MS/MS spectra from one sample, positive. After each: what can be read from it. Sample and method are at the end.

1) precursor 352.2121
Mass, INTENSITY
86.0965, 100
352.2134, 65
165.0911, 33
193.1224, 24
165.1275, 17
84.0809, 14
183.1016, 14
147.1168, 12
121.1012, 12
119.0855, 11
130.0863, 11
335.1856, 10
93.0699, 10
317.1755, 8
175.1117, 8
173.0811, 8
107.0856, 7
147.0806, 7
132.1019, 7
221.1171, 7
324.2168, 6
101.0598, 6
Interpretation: Peaks explained: 193.1224 C12H17O2+, 165.1275 C11H17O+, 165.0911 C10H13O2+, 86.0965 C5H12N+. Composition C19H30NO5+; not identified further. Likely class: Carboxylic acids and derivatives. Estimated probability 1.00. Eluted at 8.7 min.

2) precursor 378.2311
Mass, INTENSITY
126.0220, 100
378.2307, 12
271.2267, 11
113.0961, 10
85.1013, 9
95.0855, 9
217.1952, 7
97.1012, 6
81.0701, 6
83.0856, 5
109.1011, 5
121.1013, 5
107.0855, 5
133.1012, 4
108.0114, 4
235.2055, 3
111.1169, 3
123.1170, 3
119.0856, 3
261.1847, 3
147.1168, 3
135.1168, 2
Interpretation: Fragment formulas: 126.0220 C2H8NO3S+, 113.0961 C7H13O+, 95.0855 C7H11+. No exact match. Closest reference: FA 17:1 amide of taurine ([M+H]+ 376.2516), shifted by +1.9793 (+O -CH2). Likely C18H35NO5S, observed as [M+H]+. The link is tentative. Eluted at 8.8 min.

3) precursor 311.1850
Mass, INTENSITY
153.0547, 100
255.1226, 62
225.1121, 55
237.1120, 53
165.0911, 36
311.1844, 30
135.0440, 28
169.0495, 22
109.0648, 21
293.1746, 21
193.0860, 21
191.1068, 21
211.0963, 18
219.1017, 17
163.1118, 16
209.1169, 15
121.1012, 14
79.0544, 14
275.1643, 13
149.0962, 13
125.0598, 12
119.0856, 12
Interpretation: Assigned ions: 255.1226 C13H19O5+, 225.1121 C12H17O4+, 153.0547 C8H9O3+. Composition C17H27O5+; not identified further. Estimated probability 0.99. Eluted at 8.7 min.

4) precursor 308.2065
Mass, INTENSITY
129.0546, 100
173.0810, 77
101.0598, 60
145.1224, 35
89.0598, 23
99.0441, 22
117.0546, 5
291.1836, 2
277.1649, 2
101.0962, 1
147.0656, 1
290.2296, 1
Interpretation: C14H30NO6+; most likely C14H26O6 as [M+NH4]+. No structure assigned. Estimated probability 0.99. Eluted at 8.8 min.
Candidates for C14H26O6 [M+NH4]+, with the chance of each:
- CCCCOCCOCCOC(=O)CCCC(=O)OC (in silico) 0.14
- 6-[2-(2-butoxyethoxy)ethoxy]-6-oxohexanoic acid, CCCCOCCOCCOC(=O)CCCCC(=O)O 0.05
- none of these 0.81

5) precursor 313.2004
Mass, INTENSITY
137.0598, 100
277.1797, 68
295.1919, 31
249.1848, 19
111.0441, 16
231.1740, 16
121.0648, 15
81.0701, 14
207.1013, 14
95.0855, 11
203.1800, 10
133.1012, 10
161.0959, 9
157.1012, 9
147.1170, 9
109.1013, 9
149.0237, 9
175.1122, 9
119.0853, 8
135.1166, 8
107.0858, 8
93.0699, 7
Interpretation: Fragment formulas: 277.1797 C17H25O3+, 249.1848 C16H25O2+, 137.0598 C8H9O2+. C17H29O5+; most likely C17H28O5 as [M+H]+. No structure assigned. Estimated probability 0.92. Eluted at 8.9 min.
Candidates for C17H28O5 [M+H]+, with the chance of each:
- 11-(2-hydroxy-3,4-dimethyl-5-oxofuran-2-yl)undecanoic acid, CC1=C(C)C(O)(CCCCCCCCCCC(=O)O)OC1=O 0.46
- none of these 0.54

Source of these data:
Source given for the study: environmental samples
Instrument: Q Exactive
Material: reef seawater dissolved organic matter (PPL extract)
Extract: solid-phase extraction (PPL)
Setting: coral reef, Moorea
Dataset: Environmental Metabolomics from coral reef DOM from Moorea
